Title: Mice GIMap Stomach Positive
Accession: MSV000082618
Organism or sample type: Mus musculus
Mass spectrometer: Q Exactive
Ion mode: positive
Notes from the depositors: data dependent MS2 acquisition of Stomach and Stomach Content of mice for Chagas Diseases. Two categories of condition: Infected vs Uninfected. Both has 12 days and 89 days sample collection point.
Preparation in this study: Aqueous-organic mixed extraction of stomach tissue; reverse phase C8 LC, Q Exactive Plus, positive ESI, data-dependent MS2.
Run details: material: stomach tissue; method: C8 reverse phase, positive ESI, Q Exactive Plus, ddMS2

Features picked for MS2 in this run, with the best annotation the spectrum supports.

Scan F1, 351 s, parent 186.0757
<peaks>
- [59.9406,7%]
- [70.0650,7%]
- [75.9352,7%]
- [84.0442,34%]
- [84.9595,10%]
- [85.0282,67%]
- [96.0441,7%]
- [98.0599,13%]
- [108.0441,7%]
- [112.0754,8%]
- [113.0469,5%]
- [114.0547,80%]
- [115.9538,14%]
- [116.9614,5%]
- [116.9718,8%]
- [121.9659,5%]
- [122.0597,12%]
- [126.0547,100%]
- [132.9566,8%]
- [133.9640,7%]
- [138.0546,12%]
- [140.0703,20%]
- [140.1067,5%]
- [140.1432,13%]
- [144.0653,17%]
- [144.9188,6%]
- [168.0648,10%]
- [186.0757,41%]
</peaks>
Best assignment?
The ion is C8H12NO4+.
Annotated peaks: 186.0757 precursor; 168.0648 C8H10NO3+ (H2O lost); 144.0653 C6H10NO3+ (C2H2O lost); 140.0703 C7H10NO2+ (CH2O2 lost); 138.0546 C7H8NO2+ (CH4O2 lost); 126.0547 C6H8NO2+ (C2H4O2 lost); 122.0597 C7H8NO+ (CH2O2 + H2O lost); 114.0547 C5H8NO2+ (C3H4O2 lost); 112.0754 C6H10NO+ (C2H2O3 lost); 108.0441 C6H6NO+ (C2H6O3 lost); 98.0599 C5H8NO+ (C3H4O3 lost); 96.0441 C5H6NO+ (C3H6O3 lost); 85.0282 C4H5O2+ (C4H7NO2 lost); 84.0442 C4H6NO+ (C4H6O3 lost); 70.0650 C4H8N+ (C4H4O4 lost)

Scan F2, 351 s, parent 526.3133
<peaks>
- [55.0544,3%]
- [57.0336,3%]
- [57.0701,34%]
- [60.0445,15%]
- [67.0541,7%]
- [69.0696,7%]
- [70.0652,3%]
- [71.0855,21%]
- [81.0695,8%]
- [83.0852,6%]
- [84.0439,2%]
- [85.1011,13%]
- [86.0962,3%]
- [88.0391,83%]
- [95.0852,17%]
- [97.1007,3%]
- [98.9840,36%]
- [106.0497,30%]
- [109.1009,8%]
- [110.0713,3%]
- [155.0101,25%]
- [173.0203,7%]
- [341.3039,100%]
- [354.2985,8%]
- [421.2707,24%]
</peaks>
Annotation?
Lipid LPS 18:0 (C24H48NO9P, [M+H]+); chains and positions are not fixed.
Annotated peaks: 421.2707 C21H42O6P+ (C3H7NO3 lost); 354.2985 C21H40NO3+ (C3H9O6P lost); 341.3039 C21H41O3+ (C3H8NO6P lost); 173.0203 C3H10O6P+; 155.0101 C3H8O5P+; 109.1009 C8H13+; 106.0497 C3H8NO3+; 98.9840 H4O4P+; 95.0852 C7H11+; 88.0391 C3H6NO2+; 85.1011 C6H13+; 83.0852 C6H11+; 81.0695 C6H9+; 71.0855 C5H11+; 69.0696 C5H9+; 67.0541 C5H7+; 60.0445 C2H6NO+; 57.0701 C4H9+

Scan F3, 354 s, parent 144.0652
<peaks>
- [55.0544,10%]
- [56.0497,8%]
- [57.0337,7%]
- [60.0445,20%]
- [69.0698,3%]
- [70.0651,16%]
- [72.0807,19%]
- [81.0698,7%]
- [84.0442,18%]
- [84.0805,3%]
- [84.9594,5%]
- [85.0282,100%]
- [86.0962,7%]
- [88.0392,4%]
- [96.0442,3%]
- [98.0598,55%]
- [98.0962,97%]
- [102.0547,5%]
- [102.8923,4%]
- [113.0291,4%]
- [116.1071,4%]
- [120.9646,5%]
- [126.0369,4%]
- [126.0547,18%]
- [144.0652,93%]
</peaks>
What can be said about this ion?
The ion is C6H10NO3+.
Annotated peaks: 144.0652 precursor; 126.0547 C6H8NO2+ (H2O lost); 102.0547 C4H8NO2+ (C2H2O lost); 98.0598 C5H8NO+ (CH2O2 lost); 88.0392 C3H6NO2+ (C3H4O lost); 85.0282 C4H5O2+ (C2H5NO lost); 84.0442 C4H6NO+ (C2H4O2 lost); 72.0807 C4H10N+ (C2O3 lost); 70.0651 C4H8N+ (C2H2O3 lost); 60.0445 C2H6NO+ (C4H4O2 lost); 57.0337 C3H5O+ (C3H5NO2 lost); 56.0497 C3H6N+ (C3H4O3 lost); 55.0544 C4H7+ (C2H3NO3 lost)

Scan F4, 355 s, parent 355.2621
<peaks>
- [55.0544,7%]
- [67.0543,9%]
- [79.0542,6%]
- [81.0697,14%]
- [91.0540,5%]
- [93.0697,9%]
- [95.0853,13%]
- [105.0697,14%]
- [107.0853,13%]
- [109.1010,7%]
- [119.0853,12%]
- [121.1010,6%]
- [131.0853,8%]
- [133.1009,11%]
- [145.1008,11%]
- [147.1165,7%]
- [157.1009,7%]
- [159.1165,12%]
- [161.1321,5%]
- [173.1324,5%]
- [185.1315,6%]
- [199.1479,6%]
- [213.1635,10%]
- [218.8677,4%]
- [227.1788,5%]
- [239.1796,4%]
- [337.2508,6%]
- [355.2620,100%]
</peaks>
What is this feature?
The ion is C24H35O2+.
Annotated peaks: 355.2620 precursor; 337.2508 C24H33O+ (H2O lost); 239.1796 C18H23+ (C6H12O2 lost); 227.1788 C17H23+ (C7H12O2 lost); 213.1635 C16H21+ (C8H14O2 lost); 199.1479 C15H19+ (C9H16O2 lost); 185.1315 C14H17+ (C10H18O2 lost); 173.1324 C13H17+ (C11H18O2 lost); 161.1321 C12H17+ (C12H18O2 lost); 159.1165 C12H15+ (C12H20O2 lost); 157.1009 C12H13+ (C12H22O2 lost); 147.1165 C11H15+; 145.1008 C11H13+; 133.1009 C10H13+; 131.0853 C10H11+; 121.1010 C9H13+; 119.0853 C9H11+; 109.1010 C8H13+; 107.0853 C8H11+; 105.0697 C8H9+; 95.0853 C7H11+; 93.0697 C7H9+; 91.0540 C7H7+; 81.0697 C6H9+; 79.0542 C6H7+; 67.0543 C5H7+; 55.0544 C4H7+

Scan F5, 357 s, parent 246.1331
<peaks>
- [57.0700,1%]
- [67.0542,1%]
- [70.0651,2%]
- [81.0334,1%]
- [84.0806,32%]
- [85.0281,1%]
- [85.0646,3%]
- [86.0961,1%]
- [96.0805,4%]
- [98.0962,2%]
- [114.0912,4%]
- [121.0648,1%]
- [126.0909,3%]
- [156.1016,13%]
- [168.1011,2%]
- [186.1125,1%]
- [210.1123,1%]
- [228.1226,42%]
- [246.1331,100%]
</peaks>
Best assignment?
The ion is C11H20NO5+.
Annotated peaks: 246.1331 precursor; 228.1226 C11H18NO4+ (H2O lost); 168.1011 C9H14NO2+ (C2H6O3 lost); 156.1016 C8H14NO2+ (C3H6O3 lost); 126.0909 C7H12NO+ (C4H8O4 lost); 114.0912 C6H12NO+ (C5H8O4 lost); 98.0962 C6H12N+ (C5H8O5 lost); 96.0805 C6H10N+ (C5H10O5 lost); 85.0646 C5H9O+ (C6H11NO4 lost); 84.0806 C5H10N+ (C6H10O5 lost); 70.0651 C4H8N+ (C7H12O5 lost)

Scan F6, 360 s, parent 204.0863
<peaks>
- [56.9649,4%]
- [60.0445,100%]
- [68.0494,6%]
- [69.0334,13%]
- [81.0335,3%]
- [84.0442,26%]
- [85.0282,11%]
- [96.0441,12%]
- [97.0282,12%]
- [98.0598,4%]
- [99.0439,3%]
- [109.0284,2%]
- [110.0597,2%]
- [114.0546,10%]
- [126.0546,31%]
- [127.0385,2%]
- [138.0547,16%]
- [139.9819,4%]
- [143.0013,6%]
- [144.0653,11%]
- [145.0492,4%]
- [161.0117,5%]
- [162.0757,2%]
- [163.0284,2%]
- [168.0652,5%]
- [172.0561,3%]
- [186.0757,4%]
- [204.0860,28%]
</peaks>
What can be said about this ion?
The ion is C8H14NO5+. Likely class: Organooxygen compounds.
Annotated peaks: 204.0860 precursor; 168.0652 C8H10NO3+ (2 H2O lost); 144.0653 C6H10NO3+ (C2H4O2 lost); 138.0547 C7H8NO2+ (CH6O3 lost); 126.0546 C6H8NO2+ (C2H6O3 lost); 114.0546 C5H8NO2+ (C3H6O3 lost); 98.0598 C5H8NO+ (C3H6O4 lost); 97.0282 C5H5O2+ (C3H9NO3 lost); 96.0441 C5H6NO+ (C3H8O4 lost); 85.0282 C4H5O2+ (C4H9NO3 lost); 84.0442 C4H6NO+ (C4H8O4 lost); 69.0334 C4H5O+ (C4H9NO4 lost); 68.0494 C4H6N+ (C4H8O5 lost); 60.0445 C2H6NO+ (C6H8O4 lost)

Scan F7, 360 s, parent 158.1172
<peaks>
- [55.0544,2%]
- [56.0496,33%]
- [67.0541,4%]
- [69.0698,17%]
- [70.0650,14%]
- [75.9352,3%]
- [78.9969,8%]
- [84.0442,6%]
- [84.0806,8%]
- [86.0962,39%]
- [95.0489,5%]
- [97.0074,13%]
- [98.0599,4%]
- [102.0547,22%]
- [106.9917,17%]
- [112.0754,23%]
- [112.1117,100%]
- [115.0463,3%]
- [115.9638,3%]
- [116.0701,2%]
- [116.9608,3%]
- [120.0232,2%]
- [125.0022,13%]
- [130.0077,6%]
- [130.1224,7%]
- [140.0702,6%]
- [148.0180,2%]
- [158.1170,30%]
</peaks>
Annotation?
Ion C8H16NO2+, likely [M+H]+ of C8H15NO2; structure open.
Annotated peaks: 158.1170 precursor; 130.1224 C7H16NO+ (CO lost); 112.1117 C7H14N+ (CH2O2 lost); 112.0754 C6H10NO+ (C2H6O lost); 102.0547 C4H8NO2+ (C4H8 lost); 98.0599 C5H8NO+ (C3H8O lost); 95.0489 C6H7O+ (C2H9NO lost); 86.0962 C5H12N+ (C3H4O2 lost); 84.0806 C5H10N+ (C3H6O2 lost); 84.0442 C4H6NO+ (C4H10O lost); 70.0650 C4H8N+ (C4H8O2 lost); 69.0698 C5H9+ (C3H7NO2 lost); 56.0496 C3H6N+ (C5H10O2 lost)
Candidates for C8H15NO2 [M+H]+, with the chance of each: 0.12 2-(ethenylamino)-4-methylpentanoic acid, C=CNC(CC(C)C)C(=O)O; 0.04 2-methyl-4-(2-methylpropyl)-1,3-oxazolidin-5-one, CC(C)CC1NC(C)OC1=O; 0.84 something else

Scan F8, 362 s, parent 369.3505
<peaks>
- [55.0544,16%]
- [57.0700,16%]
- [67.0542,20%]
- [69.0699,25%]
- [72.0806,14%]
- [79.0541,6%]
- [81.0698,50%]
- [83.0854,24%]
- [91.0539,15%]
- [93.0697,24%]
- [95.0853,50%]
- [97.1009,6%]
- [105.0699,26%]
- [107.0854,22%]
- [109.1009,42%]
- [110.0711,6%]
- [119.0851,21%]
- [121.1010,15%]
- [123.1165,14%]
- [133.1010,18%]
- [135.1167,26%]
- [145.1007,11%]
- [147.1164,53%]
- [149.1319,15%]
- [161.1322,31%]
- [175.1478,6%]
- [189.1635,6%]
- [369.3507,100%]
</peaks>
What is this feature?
Level 4: C27H45+.
Annotated peaks: 369.3507 precursor; 189.1635 C14H21+ (C13H24 lost); 175.1478 C13H19+ (C14H26 lost); 161.1322 C12H17+; 149.1319 C11H17+; 147.1164 C11H15+; 145.1007 C11H13+; 135.1167 C10H15+; 133.1010 C10H13+; 123.1165 C9H15+; 121.1010 C9H13+; 119.0851 C9H11+; 109.1009 C8H13+; 107.0854 C8H11+; 105.0699 C8H9+; 97.1009 C7H13+; 95.0853 C7H11+; 93.0697 C7H9+; 91.0539 C7H7+; 83.0854 C6H11+; 81.0698 C6H9+; 79.0541 C6H7+; 69.0699 C5H9+; 67.0542 C5H7+; 57.0700 C4H9+; 55.0544 C4H7+

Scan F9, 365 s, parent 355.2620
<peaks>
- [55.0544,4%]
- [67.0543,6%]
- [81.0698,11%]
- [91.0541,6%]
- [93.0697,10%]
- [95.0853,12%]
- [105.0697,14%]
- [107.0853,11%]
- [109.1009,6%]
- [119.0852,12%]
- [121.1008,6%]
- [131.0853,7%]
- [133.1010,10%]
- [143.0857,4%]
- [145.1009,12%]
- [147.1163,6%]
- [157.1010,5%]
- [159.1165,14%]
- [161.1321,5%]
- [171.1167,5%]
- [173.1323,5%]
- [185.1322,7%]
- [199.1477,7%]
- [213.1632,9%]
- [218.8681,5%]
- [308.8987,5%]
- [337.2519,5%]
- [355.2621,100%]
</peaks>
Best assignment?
The ion is C24H35O2+.
Annotated peaks: 355.2621 precursor; 337.2519 C24H33O+ (H2O lost); 213.1632 C16H21+ (C8H14O2 lost); 199.1477 C15H19+ (C9H16O2 lost); 185.1322 C14H17+ (C10H18O2 lost); 173.1323 C13H17+ (C11H18O2 lost); 171.1167 C13H15+ (C11H20O2 lost); 161.1321 C12H17+ (C12H18O2 lost); 159.1165 C12H15+ (C12H20O2 lost); 157.1010 C12H13+ (C12H22O2 lost); 147.1163 C11H15+; 145.1009 C11H13+; 143.0857 C11H11+; 133.1010 C10H13+; 131.0853 C10H11+; 121.1008 C9H13+; 119.0852 C9H11+; 109.1009 C8H13+; 107.0853 C8H11+; 105.0697 C8H9+; 95.0853 C7H11+; 93.0697 C7H9+; 91.0541 C7H7+; 81.0698 C6H9+; 67.0543 C5H7+; 55.0544 C4H7+

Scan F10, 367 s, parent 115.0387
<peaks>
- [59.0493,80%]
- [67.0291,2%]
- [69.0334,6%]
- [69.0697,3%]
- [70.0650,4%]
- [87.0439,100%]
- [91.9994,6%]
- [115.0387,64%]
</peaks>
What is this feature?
The ion is C5H7O3+.
Annotated peaks: 115.0387 precursor; 87.0439 C4H7O2+ (CO lost); 69.0334 C4H5O+ (CH2O2 lost); 59.0493 C3H7O+ (C2O2 lost)

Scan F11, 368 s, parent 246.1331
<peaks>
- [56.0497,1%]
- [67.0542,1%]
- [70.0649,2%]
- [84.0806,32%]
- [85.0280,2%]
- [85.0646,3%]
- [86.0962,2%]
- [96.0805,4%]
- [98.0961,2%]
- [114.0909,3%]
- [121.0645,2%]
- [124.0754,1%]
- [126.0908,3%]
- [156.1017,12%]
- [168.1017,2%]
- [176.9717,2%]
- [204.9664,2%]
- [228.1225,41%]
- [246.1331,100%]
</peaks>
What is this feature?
The ion is C11H20NO5+.
Annotated peaks: 246.1331 precursor; 228.1225 C11H18NO4+ (H2O lost); 168.1017 C9H14NO2+ (C2H6O3 lost); 156.1017 C8H14NO2+ (C3H6O3 lost); 126.0908 C7H12NO+ (C4H8O4 lost); 121.0645 C8H9O+ (C3H11NO4 lost); 114.0909 C6H12NO+ (C5H8O4 lost); 96.0805 C6H10N+ (C5H10O5 lost); 85.0646 C5H9O+ (C6H11NO4 lost); 84.0806 C5H10N+ (C6H10O5 lost); 70.0649 C4H8N+ (C7H12O5 lost)

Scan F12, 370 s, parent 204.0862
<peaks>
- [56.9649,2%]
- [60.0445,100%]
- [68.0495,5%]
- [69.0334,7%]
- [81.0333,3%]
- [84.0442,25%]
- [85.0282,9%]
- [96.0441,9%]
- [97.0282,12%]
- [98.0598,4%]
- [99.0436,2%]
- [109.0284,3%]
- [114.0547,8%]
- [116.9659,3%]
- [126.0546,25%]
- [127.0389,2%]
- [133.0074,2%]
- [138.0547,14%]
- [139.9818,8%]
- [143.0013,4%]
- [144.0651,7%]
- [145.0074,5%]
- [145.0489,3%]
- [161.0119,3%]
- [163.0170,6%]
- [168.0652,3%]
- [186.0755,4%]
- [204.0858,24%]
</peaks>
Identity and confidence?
The ion is C8H14NO5+. Likely class: Organooxygen compounds.
Annotated peaks: 204.0858 precursor; 144.0651 C6H10NO3+ (C2H4O2 lost); 138.0547 C7H8NO2+ (CH6O3 lost); 126.0546 C6H8NO2+ (C2H6O3 lost); 114.0547 C5H8NO2+ (C3H6O3 lost); 98.0598 C5H8NO+ (C3H6O4 lost); 97.0282 C5H5O2+ (C3H9NO3 lost); 96.0441 C5H6NO+ (C3H8O4 lost); 85.0282 C4H5O2+ (C4H9NO3 lost); 84.0442 C4H6NO+ (C4H8O4 lost); 69.0334 C4H5O+ (C4H9NO4 lost); 68.0495 C4H6N+ (C4H8O5 lost); 60.0445 C2H6NO+ (C6H8O4 lost)

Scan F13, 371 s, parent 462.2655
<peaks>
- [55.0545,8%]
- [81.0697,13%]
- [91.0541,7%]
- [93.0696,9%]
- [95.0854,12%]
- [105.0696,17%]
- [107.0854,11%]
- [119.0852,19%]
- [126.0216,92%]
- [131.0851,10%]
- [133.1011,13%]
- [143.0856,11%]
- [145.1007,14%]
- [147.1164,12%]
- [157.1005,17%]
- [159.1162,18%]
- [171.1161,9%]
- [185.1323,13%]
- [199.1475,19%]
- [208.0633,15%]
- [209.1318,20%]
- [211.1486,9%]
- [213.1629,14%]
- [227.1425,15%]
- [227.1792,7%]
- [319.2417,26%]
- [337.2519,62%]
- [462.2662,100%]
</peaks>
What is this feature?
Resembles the [M+H-2H2O]+ spectrum of Taurocholic acid (CC(CCC(=O)NCCS(=O)(=O)O)C1CCC2C3C(O)CC4CC(O)CCC4(C)C3CC(O)C12C, m/z 480.2778); the precursor differs by -H2O. (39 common, 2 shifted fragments) Ion formula C26H40NO4S+. The scaffold is a hypothesis.
Annotated peaks: 462.2662 precursor; 337.2519 C24H33O+ (C2H7NO3S lost); 319.2417 C24H31+ (C2H9NO4S lost); 227.1792 C17H23+; 213.1629 C16H21+; 211.1486 C16H19+; 209.1318 C16H17+; 208.0633 C7H14NO4S+; 199.1475 C15H19+; 185.1323 C14H17+; 171.1161 C13H15+; 159.1162 C12H15+; 157.1005 C12H13+; 147.1164 C11H15+; 145.1007 C11H13+; 143.0856 C11H11+; 133.1011 C10H13+; 131.0851 C10H11+; 126.0216 C2H8NO3S+; 119.0852 C9H11+; 107.0854 C8H11+; 105.0696 C8H9+; 95.0854 C7H11+; 93.0696 C7H9+; 91.0541 C7H7+; 81.0697 C6H9+; 55.0545 C4H7+

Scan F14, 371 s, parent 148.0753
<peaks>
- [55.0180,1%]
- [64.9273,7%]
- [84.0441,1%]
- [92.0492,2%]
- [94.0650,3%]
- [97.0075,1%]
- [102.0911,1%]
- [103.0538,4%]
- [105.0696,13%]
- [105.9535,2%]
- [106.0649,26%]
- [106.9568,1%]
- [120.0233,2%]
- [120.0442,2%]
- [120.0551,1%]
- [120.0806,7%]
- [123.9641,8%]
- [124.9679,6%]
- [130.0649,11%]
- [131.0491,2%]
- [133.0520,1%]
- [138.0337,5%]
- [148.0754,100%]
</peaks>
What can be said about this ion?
The ion is C9H10NO+.
Annotated peaks: 148.0754 precursor; 131.0491 C9H7O+ (NH3 lost); 130.0649 C9H8N+ (H2O lost); 120.0806 C8H10N+ (CO lost); 120.0442 C7H6NO+ (C2H4 lost); 106.0649 C7H8N+ (C2H2O lost); 105.0696 C8H9+ (HNCO lost); 103.0538 C8H7+ (CH3NO lost); 94.0650 C6H8N+ (C3H2O lost); 92.0492 C6H6N+ (C3H4O lost)

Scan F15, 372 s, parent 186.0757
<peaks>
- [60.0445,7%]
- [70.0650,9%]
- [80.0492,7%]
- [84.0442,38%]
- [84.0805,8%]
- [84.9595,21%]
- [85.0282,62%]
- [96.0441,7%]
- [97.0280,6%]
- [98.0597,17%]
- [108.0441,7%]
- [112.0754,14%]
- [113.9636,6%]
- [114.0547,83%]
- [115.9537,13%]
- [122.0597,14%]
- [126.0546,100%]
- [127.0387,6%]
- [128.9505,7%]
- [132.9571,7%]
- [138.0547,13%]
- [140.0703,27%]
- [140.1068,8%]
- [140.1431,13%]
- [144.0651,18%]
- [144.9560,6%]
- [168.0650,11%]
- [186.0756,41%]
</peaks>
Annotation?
The ion is C8H12NO4+.
Annotated peaks: 186.0756 precursor; 168.0650 C8H10NO3+ (H2O lost); 144.0651 C6H10NO3+ (C2H2O lost); 140.0703 C7H10NO2+ (CH2O2 lost); 138.0547 C7H8NO2+ (CH4O2 lost); 127.0387 C6H7O3+ (C2H5NO lost); 126.0546 C6H8NO2+ (C2H4O2 lost); 122.0597 C7H8NO+ (CH2O2 + H2O lost); 114.0547 C5H8NO2+ (C3H4O2 lost); 112.0754 C6H10NO+ (C2H2O3 lost); 108.0441 C6H6NO+ (C2H6O3 lost); 98.0597 C5H8NO+ (C3H4O3 lost); 97.0280 C5H5O2+ (C3H7NO2 lost); 96.0441 C5H6NO+ (C3H6O3 lost); 85.0282 C4H5O2+ (C4H7NO2 lost); 84.0805 C5H10N+ (C3H2O4 lost); 84.0442 C4H6NO+ (C4H6O3 lost); 80.0492 C5H6N+ (C3H6O4 lost); 70.0650 C4H8N+ (C4H4O4 lost); 60.0445 C2H6NO+ (C6H6O3 lost)

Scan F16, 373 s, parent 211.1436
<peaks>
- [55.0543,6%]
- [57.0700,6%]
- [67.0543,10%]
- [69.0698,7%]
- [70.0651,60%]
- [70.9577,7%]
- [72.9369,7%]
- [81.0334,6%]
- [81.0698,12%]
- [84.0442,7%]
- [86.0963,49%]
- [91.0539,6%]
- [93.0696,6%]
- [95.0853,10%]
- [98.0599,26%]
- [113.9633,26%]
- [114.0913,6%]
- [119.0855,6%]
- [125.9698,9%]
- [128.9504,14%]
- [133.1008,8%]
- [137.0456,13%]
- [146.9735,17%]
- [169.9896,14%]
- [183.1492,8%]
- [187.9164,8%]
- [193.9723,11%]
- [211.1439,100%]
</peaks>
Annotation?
The ion is C11H19N2O2+.
Annotated peaks: 211.1439 precursor; 183.1492 C10H19N2O+ (CO lost); 133.1008 C10H13+ (CH6N2O2 lost); 119.0855 C9H11+ (C2H8N2O2 lost); 114.0913 C6H12NO+ (C5H7NO lost); 98.0599 C5H8NO+ (C6H11NO lost); 95.0853 C7H11+ (C4H8N2O2 lost); 93.0696 C7H9+ (C4H10N2O2 lost); 91.0539 C7H7+ (C4H12N2O2 lost); 86.0963 C5H12N+ (C6H7NO2 lost); 84.0442 C4H6NO+ (C7H13NO lost); 81.0698 C6H9+ (C5H10N2O2 lost); 81.0334 C5H5O+ (C6H14N2O lost); 70.0651 C4H8N+ (C7H11NO2 lost); 69.0698 C5H9+ (C6H10N2O2 lost); 67.0543 C5H7+ (C6H12N2O2 lost); 57.0700 C4H9+ (C7H10N2O2 lost); 55.0543 C4H7+ (C7H12N2O2 lost)
Candidates for C11H18N2O2 [M+H]+, with the chance of each: 0.11 Cyclo(proline-leucine), CC(C)CC1NC(=O)C2CCCN2C1=O; 0.89 something else

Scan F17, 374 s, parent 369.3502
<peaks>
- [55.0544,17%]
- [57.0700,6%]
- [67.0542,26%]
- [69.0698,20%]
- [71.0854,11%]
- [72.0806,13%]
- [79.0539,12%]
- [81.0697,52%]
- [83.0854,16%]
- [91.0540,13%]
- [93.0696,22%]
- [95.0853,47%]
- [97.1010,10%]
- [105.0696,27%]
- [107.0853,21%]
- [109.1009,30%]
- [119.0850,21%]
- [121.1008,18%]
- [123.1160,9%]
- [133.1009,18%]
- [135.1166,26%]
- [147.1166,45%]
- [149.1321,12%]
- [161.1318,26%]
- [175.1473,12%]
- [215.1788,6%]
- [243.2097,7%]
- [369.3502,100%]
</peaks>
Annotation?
The ion is C27H45+.
Annotated peaks: 369.3502 precursor; 243.2097 C18H27+ (C9H18 lost); 215.1788 C16H23+ (C11H22 lost); 175.1473 C13H19+ (C14H26 lost); 161.1318 C12H17+; 149.1321 C11H17+; 147.1166 C11H15+; 135.1166 C10H15+; 133.1009 C10H13+; 123.1160 C9H15+; 121.1008 C9H13+; 119.0850 C9H11+; 109.1009 C8H13+; 107.0853 C8H11+; 105.0696 C8H9+; 97.1010 C7H13+; 95.0853 C7H11+; 93.0696 C7H9+; 91.0540 C7H7+; 83.0854 C6H11+; 81.0697 C6H9+; 79.0539 C6H7+; 71.0854 C5H11+; 69.0698 C5H9+; 67.0542 C5H7+; 57.0700 C4H9+; 55.0544 C4H7+

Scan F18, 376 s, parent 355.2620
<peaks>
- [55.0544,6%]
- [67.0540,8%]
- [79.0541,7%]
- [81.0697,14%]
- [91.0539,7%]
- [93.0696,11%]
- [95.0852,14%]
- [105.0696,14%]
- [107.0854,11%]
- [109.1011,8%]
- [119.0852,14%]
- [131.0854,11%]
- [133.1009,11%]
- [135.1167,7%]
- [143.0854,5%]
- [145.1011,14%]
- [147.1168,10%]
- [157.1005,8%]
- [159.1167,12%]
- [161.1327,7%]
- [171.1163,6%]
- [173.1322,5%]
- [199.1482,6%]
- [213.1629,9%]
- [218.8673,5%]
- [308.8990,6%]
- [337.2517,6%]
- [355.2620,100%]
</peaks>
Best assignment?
The ion is C24H35O2+.
Annotated peaks: 355.2620 precursor; 337.2517 C24H33O+ (H2O lost); 213.1629 C16H21+ (C8H14O2 lost); 199.1482 C15H19+ (C9H16O2 lost); 173.1322 C13H17+ (C11H18O2 lost); 171.1163 C13H15+ (C11H20O2 lost); 161.1327 C12H17+ (C12H18O2 lost); 159.1167 C12H15+ (C12H20O2 lost); 157.1005 C12H13+ (C12H22O2 lost); 147.1168 C11H15+; 145.1011 C11H13+; 143.0854 C11H11+; 135.1167 C10H15+; 133.1009 C10H13+; 131.0854 C10H11+; 119.0852 C9H11+; 109.1011 C8H13+; 107.0854 C8H11+; 105.0696 C8H9+; 95.0852 C7H11+; 93.0696 C7H9+; 91.0539 C7H7+; 81.0697 C6H9+; 79.0541 C6H7+; 67.0540 C5H7+; 55.0544 C4H7+

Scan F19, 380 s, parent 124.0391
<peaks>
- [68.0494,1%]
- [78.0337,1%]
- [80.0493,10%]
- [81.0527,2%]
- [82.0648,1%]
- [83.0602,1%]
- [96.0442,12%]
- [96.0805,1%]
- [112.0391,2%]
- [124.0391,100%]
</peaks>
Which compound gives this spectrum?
The ion is C6H6NO2+.
Annotated peaks: 124.0391 precursor; 96.0442 C5H6NO+ (CO lost); 80.0493 C5H6N+ (CO2 lost); 78.0337 C5H4N+ (CH2O2 lost); 68.0494 C4H6N+ (C2O2 lost)

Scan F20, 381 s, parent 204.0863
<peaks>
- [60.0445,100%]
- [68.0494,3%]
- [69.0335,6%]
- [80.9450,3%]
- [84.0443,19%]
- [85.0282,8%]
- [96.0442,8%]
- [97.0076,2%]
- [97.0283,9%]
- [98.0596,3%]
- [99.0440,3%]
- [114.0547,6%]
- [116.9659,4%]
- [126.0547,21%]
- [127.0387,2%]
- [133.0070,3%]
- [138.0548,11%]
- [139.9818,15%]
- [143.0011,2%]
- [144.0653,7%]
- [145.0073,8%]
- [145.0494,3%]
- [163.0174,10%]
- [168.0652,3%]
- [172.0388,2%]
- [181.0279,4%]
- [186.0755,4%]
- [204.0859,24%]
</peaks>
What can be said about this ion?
The ion is C8H14NO5+.
Annotated peaks: 204.0859 precursor; 144.0653 C6H10NO3+ (C2H4O2 lost); 138.0548 C7H8NO2+ (CH6O3 lost); 126.0547 C6H8NO2+ (C2H6O3 lost); 114.0547 C5H8NO2+ (C3H6O3 lost); 97.0283 C5H5O2+ (C3H9NO3 lost); 96.0442 C5H6NO+ (C3H8O4 lost); 85.0282 C4H5O2+ (C4H9NO3 lost); 84.0443 C4H6NO+ (C4H8O4 lost); 69.0335 C4H5O+ (C4H9NO4 lost); 60.0445 C2H6NO+ (C6H8O4 lost)

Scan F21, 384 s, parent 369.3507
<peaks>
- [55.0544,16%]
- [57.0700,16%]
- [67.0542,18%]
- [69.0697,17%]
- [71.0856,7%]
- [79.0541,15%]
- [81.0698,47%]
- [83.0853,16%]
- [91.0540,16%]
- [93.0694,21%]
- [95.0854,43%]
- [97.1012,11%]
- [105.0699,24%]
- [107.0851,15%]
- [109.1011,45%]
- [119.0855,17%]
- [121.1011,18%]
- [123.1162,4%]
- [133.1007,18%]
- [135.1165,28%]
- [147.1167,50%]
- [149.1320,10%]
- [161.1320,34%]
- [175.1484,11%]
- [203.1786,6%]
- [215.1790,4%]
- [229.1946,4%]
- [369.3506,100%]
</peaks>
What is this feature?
The ion is C27H45+.
Annotated peaks: 369.3506 precursor; 229.1946 C17H25+ (C10H20 lost); 215.1790 C16H23+ (C11H22 lost); 203.1786 C15H23+ (C12H22 lost); 175.1484 C13H19+ (C14H26 lost); 161.1320 C12H17+; 149.1320 C11H17+; 147.1167 C11H15+; 135.1165 C10H15+; 133.1007 C10H13+; 123.1162 C9H15+; 121.1011 C9H13+; 119.0855 C9H11+; 109.1011 C8H13+; 107.0851 C8H11+; 105.0699 C8H9+; 97.1012 C7H13+; 95.0854 C7H11+; 93.0694 C7H9+; 91.0540 C7H7+; 83.0853 C6H11+; 81.0698 C6H9+; 79.0541 C6H7+; 71.0856 C5H11+; 69.0697 C5H9+; 67.0542 C5H7+; 57.0700 C4H9+; 55.0544 C4H7+

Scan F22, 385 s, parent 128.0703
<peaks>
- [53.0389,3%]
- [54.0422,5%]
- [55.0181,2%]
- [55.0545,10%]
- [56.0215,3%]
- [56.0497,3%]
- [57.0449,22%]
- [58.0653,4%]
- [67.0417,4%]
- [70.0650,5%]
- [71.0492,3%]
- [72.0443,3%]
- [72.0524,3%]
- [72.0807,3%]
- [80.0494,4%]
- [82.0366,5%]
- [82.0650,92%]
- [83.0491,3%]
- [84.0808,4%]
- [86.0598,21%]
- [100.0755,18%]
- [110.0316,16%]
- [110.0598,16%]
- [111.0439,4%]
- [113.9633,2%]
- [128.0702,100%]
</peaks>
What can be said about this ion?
The ion is C6H10NO2+.
Annotated peaks: 128.0702 precursor; 111.0439 C6H7O2+ (NH3 lost); 110.0598 C6H8NO+ (H2O lost); 100.0755 C5H10NO+ (CO lost); 86.0598 C4H8NO+ (C2H2O lost); 82.0650 C5H8N+ (CH2O2 lost); 80.0494 C5H6N+ (CH4O2 lost); 70.0650 C4H8N+ (C2H2O2 lost); 58.0653 C3H8N+ (C3H2O2 lost); 55.0545 C4H7+ (C2H3NO2 lost)
